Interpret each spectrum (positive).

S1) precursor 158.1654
strong (>30%): 70.066 [C4H8N+ loss of C4H12N2] 72.081 [C4H10N+ loss of C4H10N2] 84.081 [C5H10N+ loss of C3H10N2] 89.107 [C4H13N2+ loss of C4H7N] 113.071
medium (5-30%): 58.066 [C3H8N+ loss of C5H12N2] 83.049 98.097 [C6H12N+ loss of C2H8N2] 100.076 114.055 115.087 115.123 [C6H15N2+ loss of C2H5N] 117.991 136.001 158.166 [C8H20N3+ precursor]
weak (<5%): 86.060 86.097 110.097 112.087 116.071
What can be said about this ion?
C8H20N3+; most likely C8H19N3 as [M+H]+. No structure assigned. Likely class: Organonitrogen compounds. RT 14 s.
Structure candidates for C8H19N3 [M+H]+, most likely first: 0.12 NCC=CCNCCCCN (in silico); 0.03 CNCCCNCC=CCN (in silico); 0.85 none of these

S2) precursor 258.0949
strong (>30%): 258.095 [C9H17NNaO6+ precursor]
medium (5-30%): 70.066 [C4H8N+ loss of C5H9NaO6] 84.081 [C5H10N+ loss of C4H7NaO6] 89.107 104.107 [C5H14NO+ loss of C4H3NaO5]
weak (<5%): 72.081 [C4H10N+ loss of C5H7NaO6] 84.045 [C4H6NO+ loss of C5H11NaO5] 84.960 86.097 [C5H12N+ loss of C4H5NaO6] 100.076 [C5H10NO+ loss of C4H7NaO5] 110.072 125.071 129.102 142.033 170.081 [C8H12NO3+ loss of CH5NaO3] 172.097 [C8H14NO3+ loss of CH3NaO3] 187.108 201.124 213.124 215.139 216.950 234.962
Best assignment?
Composition C9H17NNaO6+; not identified further. Another ion of the same compound would help confirm this. RT 20 s.

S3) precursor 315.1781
strong (>30%): 70.066 [C4H8N+] 116.071 [C5H10NO2+ loss of C7H13N5O2] 175.119 [C6H15N4O2+ loss of C6H8N2O2] 272.172 [C11H22N5O3+ loss of HNCO] 298.151 [C12H20N5O4+ loss of NH3] 315.178 [C12H23N6O4+ precursor]
medium (5-30%): 84.081 [C5H10N+] 112.087 [C5H10N3+] 115.087 [C5H11N2O+] 140.082 [C6H10N3O+ loss of C6H13N3O3] 141.066 [C6H9N2O2+ loss of C6H14N4O2] 157.109 [C6H13N4O+ loss of C6H10N2O3] 158.093 [C6H12N3O2+ loss of C6H11N3O2] 168.066 [C8H10NO3+ loss of C4H13N5O] 179.034 183.088 [C7H11N4O2+ loss of C5H12N2O2] 200.114 [C7H14N5O2+ loss of C5H9NO2] 213.124 [C10H17N2O3+ loss of C2H6N4O] 218.125 [C7H16N5O3+ loss of C5H7NO] 238.119 [C11H16N3O3+ loss of CH7N3O] 239.103 255.145 [C11H19N4O3+ loss of CH4N2O]
Annotation?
C12H23N6O4+; most likely C12H22N6O4 as [M+H]+. No structure assigned. Likely class: Polypeptides. RT 22 s.

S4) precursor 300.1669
strong (>30%): 70.065 [C4H8N+] 185.104 [C7H13N4O2+ loss of C5H9NO2] 203.114 [C7H15N4O3+ loss of C5H7NO] 300.167 [C12H22N5O4+ precursor]
medium (5-30%): 72.081 [C4H10N+] 84.081 [C5H10N+] 86.097 [C5H12N+] 100.076 [C5H10NO+] 112.087 [C5H10N3+ loss of C7H12N2O4] 115.087 [C5H11N2O+ loss of C7H11N3O3] 116.071 [C5H10NO2+ loss of C7H12N4O2] 143.082 [C6H11N2O2+ loss of C6H11N3O2] 241.119 [C11H17N2O4+ loss of CH5N3] 255.146 [C11H19N4O3+ loss of CH3NO]
weak (<5%): 93.101 115.037 120.993 129.103 [C6H13N2O+ loss of C6H9N3O3] 174.138 175.119 [C6H15N4O2+ loss of C6H7NO2] 221.081
What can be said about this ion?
C12H22N5O4+; most likely C12H21N5O4 as [M+H]+. No structure assigned. RT 24 s.
Structure candidates for C12H21N5O4 [M+H]+, most likely first: 0.15 N=C(N)NCCCC(NC=O)C(=O)N1CCCC1C(=O)O (in silico); 0.85 none of these

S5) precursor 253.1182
strong (>30%): 120.081 [C8H10N+ loss of C4H7NO4] 136.062 136.076 [C8H10NO+ loss of C4H7NO3] 161.071 [C9H9N2O+ loss of C3H8O3] 165.055 [C9H9O3+ loss of C3H8N2O] 182.081 [C9H12NO3+ loss of C3H5NO] 253.120 [C12H17N2O4+ precursor]
medium (5-30%): 55.055 [C4H7+ loss of C8H10N2O4] 70.065 [C4H8N+ loss of C8H9NO4] 84.081 [C5H10N+ loss of C7H7NO4] 101.060 [C5H9O2+ loss of C7H8N2O2] 118.065 [C8H8N+ loss of C4H9NO4] 144.045 [C9H6NO+ loss of C3H11NO3] 152.071 [C8H10NO2+ loss of C4H7NO2] 153.102 [C8H13N2O+ loss of C4H4O3] 172.040 [C10H6NO2+ loss of C2H11NO2] 193.098 [C10H13N2O2+ loss of C2H4O2] 195.113 [C10H15N2O2+ loss of C2H2O2] 207.077 [C10H11N2O3+ loss of C2H6O] 207.112 [C11H15N2O2+ loss of CH2O2] 208.060 [C10H10NO4+ loss of C2H7N] 209.129 [C11H17N2O2+ loss of CO2]
What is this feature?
C12H17N2O4+; most likely C12H16N2O4 as [M+H]+. No structure assigned. RT 26 s.
Structure candidates for C12H16N2O4 [M+H]+, most likely first: 0.30 CC(N)C(=O)NC(Cc1ccc(O)cc1)C(=O)O; 0.09 H-Beta-Ala-Tyr-OH, NCCC(=O)NC(Cc1ccc(O)cc1)C(=O)O; 0.06 CNCC(=O)NC(Cc1ccc(O)cc1)C(=O)O; 0.55 none of these

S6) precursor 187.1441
strong (>30%): 70.066 [C4H8N+ loss of C5H11NO2] 72.081 [C4H10N+ loss of C5H9NO2] 84.081 [C5H10N+ loss of C4H9NO2] 86.097 [C5H12N+ loss of C4H7NO2] 88.022 100.076 [C5H10NO+ loss of C4H9NO] 142.123 [C8H16NO+ loss of CH3NO] 171.149
medium (5-30%): 74.061 [C3H8NO+ loss of C6H11NO] 83.086 [C6H11+ loss of C3H8N2O2] 112.076 [C6H10NO+ loss of C3H9NO] 116.071 [C5H10NO2+ loss of C4H9N] 126.092 [C7H12NO+ loss of C2H7NO] 128.071 [C6H10NO2+ loss of C3H9N] 129.103 [C6H13N2O+ loss of C3H6O] 130.086 [C6H12NO2+ loss of C3H7N] 138.055 140.071 147.113 [C6H15N2O2+ loss of C3H4] 154.098 170.081 187.144 [C9H19N2O2+ precursor]
Best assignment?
Composition C9H19N2O2+; not identified further. RT 27 s.

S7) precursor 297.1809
strong (>30%): 297.181 [C15H25N2O4+ precursor]
medium (5-30%): 97.076 [C5H9N2+] 197.129 [C10H17N2O2+ loss of C5H8O2]
weak (<5%): 55.055 [C4H7+] 83.049 [C5H7O+] 101.060 [C5H9O2+ loss of C10H16N2O2] 179.118 [C10H15N2O+ loss of C5H10O3] 198.131 232.928
Identity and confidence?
Tentative composition C15H25N2O4+. RT 124 s.

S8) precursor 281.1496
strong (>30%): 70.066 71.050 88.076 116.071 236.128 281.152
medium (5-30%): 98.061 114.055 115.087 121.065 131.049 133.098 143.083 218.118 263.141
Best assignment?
No annotation. RT 132 s.

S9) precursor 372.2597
strong (>30%): 89.060 [C4H9O2+] 133.086 [C6H13O3+] 327.201 [C14H31O8+ loss of C2H7N]
medium (5-30%): 86.097 177.113 [C8H17O4+ loss of C8H21NO4] 182.179 327.166
weak (<5%): 112.088 169.852 243.073
What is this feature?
C16H38NO8+; most likely C16H34O8 as [M+NH4]+. No structure assigned. Likely class: Organooxygen compounds. RT 134 s.
Structure candidates for C16H34O8 [M+NH4]+, most likely first: 0.20 CCOCCOCCOCCOCCOCCOCCOCCO; 0.80 none of these

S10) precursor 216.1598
strong (>30%): 126.091 [C7H12NO+ loss of C4H10O2] 180.138 [C11H18NO+ loss of 2 H2O] 216.160 [C11H22NO3+ precursor]
medium (5-30%): 55.055 [C4H7+ loss of C7H15NO3] 83.086 [C6H11+ loss of C5H11NO3] 95.086 [C7H11+ loss of C4H11NO3] 152.144 [C10H18N+ loss of CH2O2 + H2O] 198.149 [C11H20NO2+ loss of H2O]
weak (<5%): 70.066 [C4H8N+ loss of C7H14O3] 81.070 [C6H9+ loss of C5H13NO3] 82.065 [C5H8N+ loss of C6H14O3] 110.096 [C7H12N+ loss of C4H10O3] 135.117 137.132 [C10H17+ loss of CH5NO3] 151.938 171.117 199.151
Annotation?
Composition C11H22NO3+; not identified further. RT 160 s.

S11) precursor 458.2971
strong (>30%): 72.081 [C4H10N+] 117.102 [C5H13N2O+] 228.135 [C10H18N3O3+]
medium (5-30%): 86.097 [C5H12N+] 194.081 [C10H12NO3+] 211.108 [C10H15N2O3+] 231.170 [C11H23N2O3+] 327.203 [C15H27N4O4+ loss of C6H13NO2]
weak (<5%): 70.066 [C4H8N+] 74.939 91.913 105.122 136.076 [C8H10NO+] 168.161 200.140
Identity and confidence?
C21H40N5O6+; most likely C21H39N5O6 as [M+H]+. No structure assigned. RT 162 s.
Structure candidates for C21H39N5O6 [M+H]+, most likely first: 0.07 CC(C)CC(NC(=O)C(NC(=O)C(CCC(N)=O)NC(=O)C(N)C(C)C)C(C)C)C(=O)O (in silico); 0.03 CCC(C)C(NC(=O)C(NC(=O)C(CCC(N)=O)NC(=O)C(N)C(C)C)C(C)C)C(=O)O (in silico); 0.90 none of these

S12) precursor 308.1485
strong (>30%): 83.086 [C6H11+] 126.092 [C7H12NO+ loss of C9H10O4]
medium (5-30%): 55.055 [C4H7+] 81.070 [C6H9+] 90.983 93.071 [C7H9+] 95.086 [C7H11+] 136.076 [C8H10NO+ loss of C8H12O4] 138.092 [C8H12NO+ loss of C8H10O4] 140.107 [C8H14NO+ loss of C8H8O4] 151.039 [C8H7O3+ loss of C8H15NO2] 157.102 [C12H13+ loss of C4H9NO5] 165.056 [C9H9O3+ loss of C7H13NO2] 192.907 217.122 [C14H17O2+ loss of C2H5NO3] 245.118 [C15H17O3+ loss of CH5NO2] 263.130 290.140 [C16H20NO4+ loss of H2O] 291.122 308.150 [C16H22NO5+ precursor]
weak (<5%): 178.800 243.140
Which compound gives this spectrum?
Composition C16H22NO5+; not identified further. RT 174 s.

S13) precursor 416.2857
strong (>30%): 73.065 [C4H9O+] 86.097 89.060 [C4H9O2+] 117.091 [C6H13O2+] 133.086 [C6H13O3+]
medium (5-30%): 72.081 143.117 161.117 [C8H17O3+] 177.113 [C8H17O4+] 274.759 304.231 314.972 342.398 399.258
weak (<5%): 84.075
Best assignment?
Composition C18H42NO9+; not identified further. Likely class: Organooxygen compounds. RT 184 s.

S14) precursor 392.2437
strong (>30%): 86.097 [C5H12N+] 100.039 [C4H6NO2+] 119.086 [C9H11+] 145.101 [C11H13+] 171.117 [C13H15+] 251.180 [C19H23+ loss of C3H11NO5] 253.196 [C19H25+ loss of C3H9NO5] 286.216 [C19H28NO+ loss of C3H6O4] 297.186 [C20H25O2+ loss of C2H9NO3] 310.216 [C21H28NO+ loss of CH6O4] 328.228 [C21H30NO2+ loss of CH2O2 + H2O] 356.223 [C22H30NO3+ loss of 2 H2O] 374.236 392.245 [C22H34NO5+ precursor]
medium (5-30%): 120.081 [C8H10N+] 195.117 [C15H15+ loss of C7H19NO5] 199.181 227.179 268.206 [C19H26N+ loss of C3H8O5] 312.233 [C21H30NO+ loss of CH4O4] 314.210 373.199
What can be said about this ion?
C22H34NO5+; most likely C22H33NO5 as [M+H]+. No structure assigned. RT 207 s.

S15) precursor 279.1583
strong (>30%): 67.055 [C5H7+] 81.070 [C6H9+ loss of C10H14O4] 233.155 261.150 [C16H21O3+ loss of H2O] 279.158 [C16H23O4+ precursor]
medium (5-30%): 55.055 [C4H7+] 69.071 [C5H9+] 91.912 93.070 [C7H9+ loss of C9H14O4] 95.086 [C7H11+ loss of C9H12O4] 107.086 [C8H11+ loss of C8H12O4] 109.102 [C8H13+ loss of C8H10O4] 119.086 [C9H11+ loss of C7H12O4] 123.080 [C8H11O+ loss of C8H12O3] 123.117 [C9H15+ loss of C7H8O4] 135.081 [C9H11O+ loss of C7H12O3] 137.060 [C8H9O2+ loss of C8H14O2] 159.118 [C12H15+ loss of C4H8O4] 171.118 [C13H15+ loss of C3H8O4] 197.134 [C15H17+ loss of CH6O4] 215.144 [C15H19O+ loss of CH2O2 + H2O] 243.139 [C16H19O2+ loss of 2 H2O]
What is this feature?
Composition C16H23O4+; not identified further. RT 224 s.
Structure candidates for C16H22O4 [M+H]+, most likely first: 0.11 7-oxobrefeldin A, CC1CCCC=CC2CC(=O)CC2C(O)C=CC(=O)O1; 0.89 none of these

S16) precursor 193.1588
strong (>30%): 135.044 147.117 [C11H15+ loss of C2H6O] 193.159 [C13H21O+ precursor]
medium (5-30%): 58.066 79.055 [C6H7+ loss of C7H14O] 91.054 [C7H7+ loss of C6H14O] 93.070 [C7H9+ loss of C6H12O] 105.070 [C8H9+ loss of C5H12O] 107.086 [C8H11+ loss of C5H10O] 111.969 119.086 [C9H11+ loss of C4H10O] 129.979 133.101 [C10H13+ loss of C3H8O] 165.128 [C11H17O+ loss of C2H4] 175.112
weak (<5%): 133.065 147.080 148.121
Annotation?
Composition C13H21O+; not identified further. RT 227 s.

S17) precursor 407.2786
strong (>30%): 81.070 [C6H9+] 105.070 [C8H9+] 133.101 [C10H13+] 145.101 [C11H13+] 157.102 [C12H13+] 159.117 [C12H15+] 167.107 [C10H15O2+] 169.087 [C9H13O3+] 173.133 [C13H17+] 179.107 [C11H15O2+] 201.165 [C15H21+] 283.244 353.249 [C24H33O2+ loss of 3 H2O] 371.258 [C24H35O3+ loss of 2 H2O] 389.269 [C24H37O4+ loss of H2O]
medium (5-30%): 95.086 [C7H11+] 119.086 [C9H11+] 121.101 [C9H13+] 166.087 253.196 255.211 [C19H27+ loss of C5H12O5] 311.237 [C22H31O+ loss of C2H8O4]
Which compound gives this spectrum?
C24H39O5+; most likely C24H38O5 as [M+H]+. No structure assigned. RT 231 s.

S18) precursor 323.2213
strong (>30%): 173.133 [C13H17+ loss of C6H14O4] 259.206 [C18H27O+ loss of CH2O2 + H2O]
medium (5-30%): 81.070 [C6H9+] 93.070 [C7H9+] 95.086 [C7H11+] 105.070 [C8H9+] 107.086 [C8H11+] 119.086 [C9H11+] 121.101 [C9H13+] 123.117 [C9H15+] 145.102 [C11H13+ loss of C8H18O4] 149.133 [C11H17+ loss of C8H14O4] 157.101 [C12H13+ loss of C7H18O4] 159.117 [C12H15+ loss of C7H16O4] 180.102 185.133 241.196 [C18H25+ loss of CH6O4] 259.179 277.216 [C18H29O2+ loss of CH2O2] 287.169 287.201 [C19H27O2+ loss of 2 H2O] 305.212 [C19H29O3+ loss of H2O]
Best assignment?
Composition C19H31O4+; not identified further. RT 244 s.

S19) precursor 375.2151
strong (>30%): 375.216 [C20H32NaO5+ precursor]
medium (5-30%): 356.267 357.206 [C20H30NaO4+ loss of H2O]
weak (<5%): 67.055 [C5H7+] 81.070 [C6H9+] 91.975 93.070 [C7H9+] 95.086 [C7H11+] 107.086 [C8H11+] 109.102 [C8H13+] 121.065 [C8H9O+] 121.101 [C9H13+] 131.086 [C10H11+] 145.102 [C11H13+] 158.835 159.117 [C12H15+] 161.095 [C11H13O+] 162.138 223.081 288.687 329.249
Annotation?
C20H32NaO5+; most likely C20H32O5 as [M+Na]+. No structure assigned. RT 245 s.

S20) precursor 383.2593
strong (>30%): 105.070 [C8H9+] 145.101 [C11H13+] 147.117 [C11H15+] 157.101 [C12H13+] 159.117 [C12H15+] 171.116 [C13H15+] 173.133 [C13H17+] 365.249 [C25H33O2+ loss of H2O] 383.257 [C25H35O3+ precursor]
medium (5-30%): 81.070 [C6H9+] 93.070 [C7H9+] 95.086 [C7H11+] 107.086 [C8H11+] 109.101 [C8H13+] 121.101 [C9H13+] 135.117 [C10H15+] 143.086 [C11H11+] 161.133 [C12H17+] 169.101 [C13H13+] 185.132 [C14H17+ loss of C11H18O3] 209.133 [C16H17+ loss of C9H18O3] 255.211 [C19H27+ loss of C6H8O3]
What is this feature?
Composition C25H35O3+; not identified further. RT 254 s.

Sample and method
Organism or sample type: Rattus norvegicus
Acquired on: Q Exactive
Preparation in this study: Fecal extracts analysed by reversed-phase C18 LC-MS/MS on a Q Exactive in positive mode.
Setting: chronic disruption of rhythms
Material: feces
Treatment: control diet
Study: ONR Primary - Rat - fecal
Keywords: ONR, Stool, metabolomics, sleep, GNPS
